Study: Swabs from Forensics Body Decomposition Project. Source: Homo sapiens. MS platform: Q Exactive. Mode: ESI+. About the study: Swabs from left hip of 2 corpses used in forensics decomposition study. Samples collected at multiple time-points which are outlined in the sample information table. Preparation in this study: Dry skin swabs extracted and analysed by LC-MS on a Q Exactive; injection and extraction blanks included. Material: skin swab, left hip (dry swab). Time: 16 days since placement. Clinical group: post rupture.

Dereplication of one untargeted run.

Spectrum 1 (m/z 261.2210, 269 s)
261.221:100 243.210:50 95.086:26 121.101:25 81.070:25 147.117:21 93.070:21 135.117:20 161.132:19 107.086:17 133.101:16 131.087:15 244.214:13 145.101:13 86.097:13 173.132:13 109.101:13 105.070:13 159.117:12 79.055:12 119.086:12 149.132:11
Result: Level 4: C18H29O+.
Peak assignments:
- 261.221 C18H29O+ (precursor)
- 243.210 C18H27+ loss of H2O
- 173.132 C13H17+ loss of C5H12O
- 161.132 C12H17+
- 159.117 C12H15+
- 149.132 C11H17+
- 147.117 C11H15+
- 145.101 C11H13+
- 135.117 C10H15+
- 133.101 C10H13+
- 121.101 C9H13+
- 119.086 C9H11+
- 109.101 C8H13+
- 107.086 C8H11+
- 105.070 C8H9+
- 95.086 C7H11+
- 93.070 C7H9+
- 81.070 C6H9+
- 79.055 C6H7+

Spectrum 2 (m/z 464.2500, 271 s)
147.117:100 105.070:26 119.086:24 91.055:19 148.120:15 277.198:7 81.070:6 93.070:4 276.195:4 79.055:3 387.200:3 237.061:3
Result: Likely formula C21H34O10 ([M+NH4]+, ion C21H38NO10+). Class: Carboxylic acids and derivatives.
Peak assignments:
- 147.117 C11H15+
- 119.086 C9H11+
- 105.070 C8H9+
- 93.070 C7H9+
- 91.055 C7H7+
- 81.070 C6H9+

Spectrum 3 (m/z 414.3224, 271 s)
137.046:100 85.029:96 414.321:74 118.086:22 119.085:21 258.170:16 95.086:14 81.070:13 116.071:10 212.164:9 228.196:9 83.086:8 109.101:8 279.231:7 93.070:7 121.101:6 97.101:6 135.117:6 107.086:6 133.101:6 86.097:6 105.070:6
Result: acylcarnitine; CAR 16:1;O; C23H43NO5; [M+H]+.
Peak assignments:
- 414.321 C23H44NO5+ (precursor)
- 279.231 C18H31O2+
- 258.170 C13H24NO4+
- 228.196 C13H26NO2+
- 212.164 C12H22NO2+
- 135.117 C10H15+
- 133.101 C10H13+
- 121.101 C9H13+
- 119.085 C9H11+
- 118.086 C5H12NO2+
- 116.071 C5H10NO2+
- 109.101 C8H13+
- 107.086 C8H11+
- 105.070 C8H9+
- 97.101 C7H13+
- 95.086 C7H11+
- 93.070 C7H9+
- 86.097 C5H12N+
- 85.029 C4H5O2+
- 83.086 C6H11+
- 81.070 C6H9+

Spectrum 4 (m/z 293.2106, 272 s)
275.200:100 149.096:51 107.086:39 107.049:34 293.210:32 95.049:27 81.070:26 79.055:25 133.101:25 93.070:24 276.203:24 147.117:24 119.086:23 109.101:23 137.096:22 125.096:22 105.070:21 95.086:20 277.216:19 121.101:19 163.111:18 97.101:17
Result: Composition C18H29O3+; not identified further. Class: Fatty Acyls.
Peak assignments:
- 293.210 C18H29O3+ (precursor)
- 275.200 C18H27O2+ loss of H2O
- 163.111 C11H15O+
- 149.096 C10H13O+
- 147.117 C11H15+
- 137.096 C9H13O+
- 133.101 C10H13+
- 125.096 C8H13O+
- 121.101 C9H13+
- 119.086 C9H11+
- 109.101 C8H13+
- 107.086 C8H11+
- 107.049 C7H7O+
- 105.070 C8H9+
- 97.101 C7H13+
- 95.086 C7H11+
- 95.049 C6H7O+
- 93.070 C7H9+
- 81.070 C6H9+
- 79.055 C6H7+

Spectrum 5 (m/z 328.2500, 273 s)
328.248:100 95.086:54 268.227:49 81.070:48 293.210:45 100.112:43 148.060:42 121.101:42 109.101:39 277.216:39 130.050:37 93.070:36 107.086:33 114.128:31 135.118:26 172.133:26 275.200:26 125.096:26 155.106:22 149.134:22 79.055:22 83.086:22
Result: Composition C18H34NO4+; not identified further.
Peak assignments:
- 328.248 C18H34NO4+ (precursor)
- 293.210 C18H29O3+ loss of H2O + NH3
- 275.200 C18H27O2+ loss of 2 H2O + NH3
- 268.227 C16H30NO2+ loss of C2H4O2
- 172.133 C9H18NO2+
- 155.106 C9H15O2+
- 148.060 C5H10NO4+
- 130.050 C5H8NO3+
- 125.096 C8H13O+
- 121.101 C9H13+
- 114.128 C7H16N+
- 109.101 C8H13+
- 107.086 C8H11+
- 100.112 C6H14N+
- 95.086 C7H11+
- 93.070 C7H9+
- 83.086 C6H11+
- 81.070 C6H9+
- 79.055 C6H7+

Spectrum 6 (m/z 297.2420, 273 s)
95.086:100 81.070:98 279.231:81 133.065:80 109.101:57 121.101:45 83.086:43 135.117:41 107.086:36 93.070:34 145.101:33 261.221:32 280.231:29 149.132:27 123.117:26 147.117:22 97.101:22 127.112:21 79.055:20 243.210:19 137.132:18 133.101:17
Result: Composition C18H33O3+; not identified further.
Peak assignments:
- 279.231 C18H31O2+ loss of H2O
- 261.221 C18H29O+ loss of 2 H2O
- 243.210 C18H27+ loss of 3 H2O
- 149.132 C11H17+
- 147.117 C11H15+
- 145.101 C11H13+
- 137.132 C10H17+
- 135.117 C10H15+
- 133.101 C10H13+
- 133.065 C9H9O+
- 127.112 C8H15O+
- 123.117 C9H15+
- 121.101 C9H13+
- 109.101 C8H13+
- 107.086 C8H11+
- 97.101 C7H13+
- 95.086 C7H11+
- 93.070 C7H9+
- 83.086 C6H11+
- 81.070 C6H9+
- 79.055 C6H7+

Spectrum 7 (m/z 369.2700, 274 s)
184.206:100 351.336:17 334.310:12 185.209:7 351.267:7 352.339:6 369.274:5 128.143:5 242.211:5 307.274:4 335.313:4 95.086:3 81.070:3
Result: Not annotated.

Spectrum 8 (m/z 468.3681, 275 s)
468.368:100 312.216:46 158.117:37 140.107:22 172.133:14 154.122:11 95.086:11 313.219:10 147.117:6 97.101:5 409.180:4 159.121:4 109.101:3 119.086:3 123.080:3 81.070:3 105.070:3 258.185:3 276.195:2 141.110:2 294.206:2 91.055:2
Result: Formula only (level 4): C27H49NO5, [M+H]+.
Peak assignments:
- 468.368 C27H50NO5+ (precursor)
- 312.216 C17H30NO4+
- 294.206 C17H28NO3+
- 172.133 C9H18NO2+
- 158.117 C8H16NO2+
- 154.122 C9H16NO+
- 147.117 C11H15+
- 140.107 C8H14NO+
- 123.080 C8H11O+
- 119.086 C9H11+
- 109.101 C8H13+
- 105.070 C8H9+
- 97.101 C7H13+
- 95.086 C7H11+
- 91.055 C7H7+
- 81.070 C6H9+

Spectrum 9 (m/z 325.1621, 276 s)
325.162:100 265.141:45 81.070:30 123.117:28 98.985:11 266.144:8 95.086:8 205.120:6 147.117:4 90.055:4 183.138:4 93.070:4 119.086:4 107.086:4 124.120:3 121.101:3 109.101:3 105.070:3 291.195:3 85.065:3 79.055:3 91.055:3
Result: Likely formula C15H26O6 ([M+Na]+, ion C15H26NaO6+).
Peak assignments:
- 325.162 C15H26NaO6+ (precursor)
- 265.141 C13H22NaO4+ loss of C2H4O2
- 205.120 C11H18NaO2+
- 183.138 C11H19O2+
- 147.117 C11H15+
- 123.117 C9H15+
- 121.101 C9H13+
- 119.086 C9H11+
- 109.101 C8H13+
- 107.086 C8H11+
- 105.070 C8H9+
- 95.086 C7H11+
- 93.070 C7H9+
- 91.055 C7H7+
- 85.065 C5H9O+
- 81.070 C6H9+
- 79.055 C6H7+
Ranked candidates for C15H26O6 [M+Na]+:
- (3,6-diacetyloxy-2,4-dimethylheptyl) acetate, CC(=O)OCC(C)C(OC(C)=O)C(C)CC(C)OC(C)=O 5%
- [(3R,4S,6R)-4,6-diacetyloxy-7-methyloctan-3-yl] acetate, CCC(OC(C)=O)C(CC(OC(C)=O)C(C)C)OC(C)=O 4%
- CCCCCC(OC(C)=O)C(CCOC(C)=O)OC(C)=O (in silico) 3%
- not listed 88%

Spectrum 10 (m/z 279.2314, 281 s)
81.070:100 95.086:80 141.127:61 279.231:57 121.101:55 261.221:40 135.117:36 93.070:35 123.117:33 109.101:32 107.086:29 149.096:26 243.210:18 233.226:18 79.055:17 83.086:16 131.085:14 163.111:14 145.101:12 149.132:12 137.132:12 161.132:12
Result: Composition C18H31O2+; not identified further.
Peak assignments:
- 279.231 C18H31O2+ (precursor)
- 261.221 C18H29O+ loss of H2O
- 243.210 C18H27+ loss of 2 H2O
- 233.226 C17H29+ loss of CH2O2
- 163.111 C11H15O+
- 161.132 C12H17+
- 149.132 C11H17+
- 149.096 C10H13O+
- 145.101 C11H13+
- 141.127 C9H17O+
- 137.132 C10H17+
- 135.117 C10H15+
- 131.085 C10H11+
- 123.117 C9H15+
- 121.101 C9H13+
- 109.101 C8H13+
- 107.086 C8H11+
- 95.086 C7H11+
- 93.070 C7H9+
- 83.086 C6H11+
- 81.070 C6H9+
- 79.055 C6H7+

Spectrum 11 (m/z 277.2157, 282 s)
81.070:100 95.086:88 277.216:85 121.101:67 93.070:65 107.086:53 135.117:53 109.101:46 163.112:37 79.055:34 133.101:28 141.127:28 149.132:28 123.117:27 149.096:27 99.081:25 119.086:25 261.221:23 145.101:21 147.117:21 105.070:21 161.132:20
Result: Composition C18H29O2+; not identified further.
Peak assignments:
- 277.216 C18H29O2+ (precursor)
- 163.112 C11H15O+
- 161.132 C12H17+
- 149.132 C11H17+
- 149.096 C10H13O+
- 147.117 C11H15+
- 145.101 C11H13+
- 141.127 C9H17O+
- 135.117 C10H15+
- 133.101 C10H13+
- 123.117 C9H15+
- 121.101 C9H13+
- 119.086 C9H11+
- 109.101 C8H13+
- 107.086 C8H11+
- 105.070 C8H9+
- 99.081 C6H11O+
- 95.086 C7H11+
- 93.070 C7H9+
- 81.070 C6H9+
- 79.055 C6H7+

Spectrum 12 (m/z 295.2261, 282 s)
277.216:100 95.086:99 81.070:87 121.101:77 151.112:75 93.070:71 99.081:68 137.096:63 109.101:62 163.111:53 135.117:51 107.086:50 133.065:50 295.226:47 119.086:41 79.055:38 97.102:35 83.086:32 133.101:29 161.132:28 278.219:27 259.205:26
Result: Composition C18H31O3+; not identified further.
Peak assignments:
- 295.226 C18H31O3+ (precursor)
- 277.216 C18H29O2+ loss of H2O
- 259.205 C18H27O+ loss of 2 H2O
- 163.111 C11H15O+
- 161.132 C12H17+
- 151.112 C10H15O+
- 137.096 C9H13O+
- 135.117 C10H15+
- 133.101 C10H13+
- 133.065 C9H9O+
- 121.101 C9H13+
- 119.086 C9H11+
- 109.101 C8H13+
- 107.086 C8H11+
- 99.081 C6H11O+
- 97.102 C7H13+
- 95.086 C7H11+
- 93.070 C7H9+
- 83.086 C6H11+
- 81.070 C6H9+
- 79.055 C6H7+

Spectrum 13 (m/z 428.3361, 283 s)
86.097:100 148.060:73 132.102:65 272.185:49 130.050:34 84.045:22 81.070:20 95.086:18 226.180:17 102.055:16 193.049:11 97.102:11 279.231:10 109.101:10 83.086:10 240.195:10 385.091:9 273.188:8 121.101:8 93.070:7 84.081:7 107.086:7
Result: Likely formula C24H45NO5 ([M+H]+, ion C24H46NO5+).
Peak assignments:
- 279.231 C18H31O2+
- 272.185 C14H26NO4+
- 240.195 C14H26NO2+
- 226.180 C13H24NO2+
- 148.060 C5H10NO4+
- 132.102 C6H14NO2+
- 130.050 C5H8NO3+
- 121.101 C9H13+
- 109.101 C8H13+
- 107.086 C8H11+
- 102.055 C4H8NO2+
- 97.102 C7H13+
- 95.086 C7H11+
- 93.070 C7H9+
- 86.097 C5H12N+
- 84.081 C5H10N+
- 84.045 C4H6NO+
- 83.086 C6H11+
- 81.070 C6H9+

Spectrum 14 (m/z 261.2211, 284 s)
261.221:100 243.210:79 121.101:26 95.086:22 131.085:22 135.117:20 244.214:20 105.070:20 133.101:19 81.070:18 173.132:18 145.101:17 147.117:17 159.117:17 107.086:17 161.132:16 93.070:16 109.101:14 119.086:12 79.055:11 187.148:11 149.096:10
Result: Composition C18H29O+; not identified further.
Peak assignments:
- 261.221 C18H29O+ (precursor)
- 243.210 C18H27+ loss of H2O
- 187.148 C14H19+ loss of C4H10O
- 173.132 C13H17+ loss of C5H12O
- 161.132 C12H17+
- 159.117 C12H15+
- 149.096 C10H13O+
- 147.117 C11H15+
- 145.101 C11H13+
- 135.117 C10H15+
- 133.101 C10H13+
- 131.085 C10H11+
- 121.101 C9H13+
- 119.086 C9H11+
- 109.101 C8H13+
- 107.086 C8H11+
- 105.070 C8H9+
- 95.086 C7H11+
- 93.070 C7H9+
- 81.070 C6H9+
- 79.055 C6H7+

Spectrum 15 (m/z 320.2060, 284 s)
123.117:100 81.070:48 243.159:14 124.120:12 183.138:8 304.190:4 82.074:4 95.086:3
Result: Likely formula C15H26O6 ([M+NH4]+, ion C15H30NO6+).
Peak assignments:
- 243.159 C13H23O4+ loss of C2H7NO2
- 183.138 C11H19O2+
- 123.117 C9H15+
- 81.070 C6H9+
Ranked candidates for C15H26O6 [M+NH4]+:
- 2,2-bis(acetyloxymethyl)heptyl acetate, CCCCCC(COC(C)=O)(COC(C)=O)COC(C)=O 32%
- (6,7-diacetyloxy-5-ethylheptyl) acetate, CCC(CCCCOC(C)=O)C(COC(C)=O)OC(C)=O 4%
- CCCCCCC(OC(C)=O)C(COC(C)=O)OC(C)=O (in silico) 4%
- not listed 60%

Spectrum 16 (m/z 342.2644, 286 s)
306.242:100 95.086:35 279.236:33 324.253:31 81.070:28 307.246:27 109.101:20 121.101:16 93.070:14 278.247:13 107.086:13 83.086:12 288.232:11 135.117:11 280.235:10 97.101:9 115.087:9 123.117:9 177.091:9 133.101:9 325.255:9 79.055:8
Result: Composition C19H36NO4+; not identified further.
Peak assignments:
- 324.253 C19H34NO3+ loss of H2O
- 306.242 C19H32NO2+ loss of 2 H2O
- 288.232 C19H30NO+ loss of 3 H2O
- 278.247 C18H32NO+ loss of CH2O2 + H2O
- 177.091 C11H13O2+
- 135.117 C10H15+
- 133.101 C10H13+
- 123.117 C9H15+
- 121.101 C9H13+
- 109.101 C8H13+
- 107.086 C8H11+
- 97.101 C7H13+
- 95.086 C7H11+
- 93.070 C7H9+
- 83.086 C6H11+
- 81.070 C6H9+
- 79.055 C6H7+

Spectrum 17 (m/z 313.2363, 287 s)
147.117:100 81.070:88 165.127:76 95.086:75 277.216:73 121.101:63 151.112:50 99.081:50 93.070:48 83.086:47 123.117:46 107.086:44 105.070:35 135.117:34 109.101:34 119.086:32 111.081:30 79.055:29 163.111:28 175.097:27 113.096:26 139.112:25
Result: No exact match. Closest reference: FA 18:2;O3 ([M+H-H2O]+ 311.2217), shifted by +2.0157 (+H2). Ion formula C18H33O4+. The scaffold is a hypothesis.
Peak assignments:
- 277.216 C18H29O2+ loss of 2 H2O
- 165.127 C11H17O+
- 163.111 C11H15O+
- 151.112 C10H15O+
- 147.117 C11H15+
- 139.112 C9H15O+
- 135.117 C10H15+
- 123.117 C9H15+
- 121.101 C9H13+
- 119.086 C9H11+
- 113.096 C7H13O+
- 111.081 C7H11O+
- 109.101 C8H13+
- 107.086 C8H11+
- 105.070 C8H9+
- 99.081 C6H11O+
- 95.086 C7H11+
- 93.070 C7H9+
- 83.086 C6H11+
- 81.070 C6H9+
- 79.055 C6H7+

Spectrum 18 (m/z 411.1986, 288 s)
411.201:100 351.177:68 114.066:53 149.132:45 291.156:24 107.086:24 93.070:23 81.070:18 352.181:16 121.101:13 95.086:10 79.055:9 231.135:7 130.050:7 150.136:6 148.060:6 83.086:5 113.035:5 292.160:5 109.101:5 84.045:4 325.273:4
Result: Likely formula C19H32O8 ([M+Na]+, ion C19H32NaO8+). Class: Carboxylic acids and derivatives.
Peak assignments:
- 411.201 C19H32NaO8+ (precursor)
- 351.177 C17H28NaO6+ loss of C2H4O2
- 291.156 C15H24NaO4+
- 231.135 C13H20NaO2+
- 149.132 C11H17+
- 121.101 C9H13+
- 109.101 C8H13+
- 107.086 C8H11+
- 95.086 C7H11+
- 93.070 C7H9+
- 83.086 C6H11+
- 81.070 C6H9+
- 79.055 C6H7+

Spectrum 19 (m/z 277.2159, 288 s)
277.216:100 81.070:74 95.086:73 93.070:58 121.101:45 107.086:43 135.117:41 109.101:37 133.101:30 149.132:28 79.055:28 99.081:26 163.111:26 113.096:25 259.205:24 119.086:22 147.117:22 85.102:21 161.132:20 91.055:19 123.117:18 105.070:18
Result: Composition C18H29O2+; not identified further.
Peak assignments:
- 277.216 C18H29O2+ (precursor)
- 259.205 C18H27O+ loss of H2O
- 163.111 C11H15O+
- 161.132 C12H17+
- 149.132 C11H17+
- 147.117 C11H15+
- 135.117 C10H15+
- 133.101 C10H13+
- 123.117 C9H15+
- 121.101 C9H13+
- 119.086 C9H11+
- 113.096 C7H13O+
- 109.101 C8H13+
- 107.086 C8H11+
- 105.070 C8H9+
- 99.081 C6H11O+
- 95.086 C7H11+
- 93.070 C7H9+
- 91.055 C7H7+
- 85.102 C6H13+
- 81.070 C6H9+
- 79.055 C6H7+

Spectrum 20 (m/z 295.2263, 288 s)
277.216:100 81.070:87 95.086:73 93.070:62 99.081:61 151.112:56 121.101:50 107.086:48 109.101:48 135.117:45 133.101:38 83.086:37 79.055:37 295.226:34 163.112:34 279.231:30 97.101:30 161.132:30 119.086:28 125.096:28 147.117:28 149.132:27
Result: Composition C18H31O3+; not identified further.
Peak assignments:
- 295.226 C18H31O3+ (precursor)
- 277.216 C18H29O2+ loss of H2O
- 163.112 C11H15O+
- 161.132 C12H17+
- 151.112 C10H15O+
- 149.132 C11H17+
- 147.117 C11H15+
- 135.117 C10H15+
- 133.101 C10H13+
- 125.096 C8H13O+
- 121.101 C9H13+
- 119.086 C9H11+
- 109.101 C8H13+
- 107.086 C8H11+
- 99.081 C6H11O+
- 97.101 C7H13+
- 95.086 C7H11+
- 93.070 C7H9+
- 83.086 C6H11+
- 81.070 C6H9+
- 79.055 C6H7+

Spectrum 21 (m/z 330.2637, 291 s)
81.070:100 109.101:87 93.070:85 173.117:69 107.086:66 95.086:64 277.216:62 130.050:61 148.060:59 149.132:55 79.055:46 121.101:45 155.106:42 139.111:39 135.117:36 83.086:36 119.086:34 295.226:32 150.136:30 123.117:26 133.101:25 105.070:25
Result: Composition C18H36NO4+; not identified further.
Peak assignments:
- 295.226 C18H31O3+ loss of H2O + NH3
- 277.216 C18H29O2+ loss of 2 H2O + NH3
- 173.117 C9H17O3+
- 155.106 C9H15O2+
- 149.132 C11H17+
- 139.111 C9H15O+
- 135.117 C10H15+
- 133.101 C10H13+
- 123.117 C9H15+
- 121.101 C9H13+
- 119.086 C9H11+
- 109.101 C8H13+
- 107.086 C8H11+
- 105.070 C8H9+
- 95.086 C7H11+
- 93.070 C7H9+
- 83.086 C6H11+
- 81.070 C6H9+
- 79.055 C6H7+

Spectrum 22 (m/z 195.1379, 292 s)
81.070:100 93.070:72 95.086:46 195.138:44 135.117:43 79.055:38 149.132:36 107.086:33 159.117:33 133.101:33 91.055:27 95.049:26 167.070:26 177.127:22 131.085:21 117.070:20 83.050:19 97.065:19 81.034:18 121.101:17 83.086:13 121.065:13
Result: Composition C12H19O2+; not identified further.
Peak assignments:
- 195.138 C12H19O2+ (precursor)
- 177.127 C12H17O+ loss of H2O
- 159.117 C12H15+ loss of 2 H2O
- 149.132 C11H17+ loss of CH2O2
- 135.117 C10H15+ loss of C2H4O2
- 133.101 C10H13+ loss of C2H6O2
- 131.085 C10H11+ loss of C2H8O2
- 121.101 C9H13+ loss of C3H6O2
- 121.065 C8H9O+ loss of C4H10O
- 117.070 C9H9+ loss of C3H10O2
- 107.086 C8H11+ loss of C4H8O2
- 97.065 C6H9O+ loss of C6H10O
- 95.086 C7H11+
- 95.049 C6H7O+
- 93.070 C7H9+
- 91.055 C7H7+
- 83.086 C6H11+
- 83.050 C5H7O+
- 81.070 C6H9+
- 81.034 C5H5O+
- 79.055 C6H7+

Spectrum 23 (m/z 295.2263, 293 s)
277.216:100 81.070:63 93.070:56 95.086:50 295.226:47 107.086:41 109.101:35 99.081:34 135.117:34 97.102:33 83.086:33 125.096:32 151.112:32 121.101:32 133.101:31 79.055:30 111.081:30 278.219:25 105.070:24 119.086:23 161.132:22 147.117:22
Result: Composition C18H31O3+; not identified further.
Peak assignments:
- 295.226 C18H31O3+ (precursor)
- 277.216 C18H29O2+ loss of H2O
- 161.132 C12H17+
- 151.112 C10H15O+
- 147.117 C11H15+
- 135.117 C10H15+
- 133.101 C10H13+
- 125.096 C8H13O+
- 121.101 C9H13+
- 119.086 C9H11+
- 111.081 C7H11O+
- 109.101 C8H13+
- 107.086 C8H11+
- 105.070 C8H9+
- 99.081 C6H11O+
- 97.102 C7H13+
- 95.086 C7H11+
- 93.070 C7H9+
- 83.086 C6H11+
- 81.070 C6H9+
- 79.055 C6H7+

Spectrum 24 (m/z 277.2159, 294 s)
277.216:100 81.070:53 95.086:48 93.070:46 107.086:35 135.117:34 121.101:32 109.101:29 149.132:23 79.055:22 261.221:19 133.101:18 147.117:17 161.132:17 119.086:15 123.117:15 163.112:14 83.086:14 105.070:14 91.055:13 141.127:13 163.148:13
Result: Composition C18H29O2+; not identified further.
Peak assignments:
- 277.216 C18H29O2+ (precursor)
- 163.148 C12H19+
- 163.112 C11H15O+
- 161.132 C12H17+
- 149.132 C11H17+
- 147.117 C11H15+
- 141.127 C9H17O+
- 135.117 C10H15+
- 133.101 C10H13+
- 123.117 C9H15+
- 121.101 C9H13+
- 119.086 C9H11+
- 109.101 C8H13+
- 107.086 C8H11+
- 105.070 C8H9+
- 95.086 C7H11+
- 93.070 C7H9+
- 91.055 C7H7+
- 83.086 C6H11+
- 81.070 C6H9+
- 79.055 C6H7+

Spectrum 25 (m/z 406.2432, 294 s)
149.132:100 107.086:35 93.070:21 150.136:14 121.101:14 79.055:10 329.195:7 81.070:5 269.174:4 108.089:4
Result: Likely formula C19H32O8 ([M+NH4]+, ion C19H36NO8+). Class: Carboxylic acids and derivatives.
Peak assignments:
- 329.195 C17H29O6+ loss of C2H7NO2
- 149.132 C11H17+
- 121.101 C9H13+
- 107.086 C8H11+
- 93.070 C7H9+
- 81.070 C6H9+
- 79.055 C6H7+
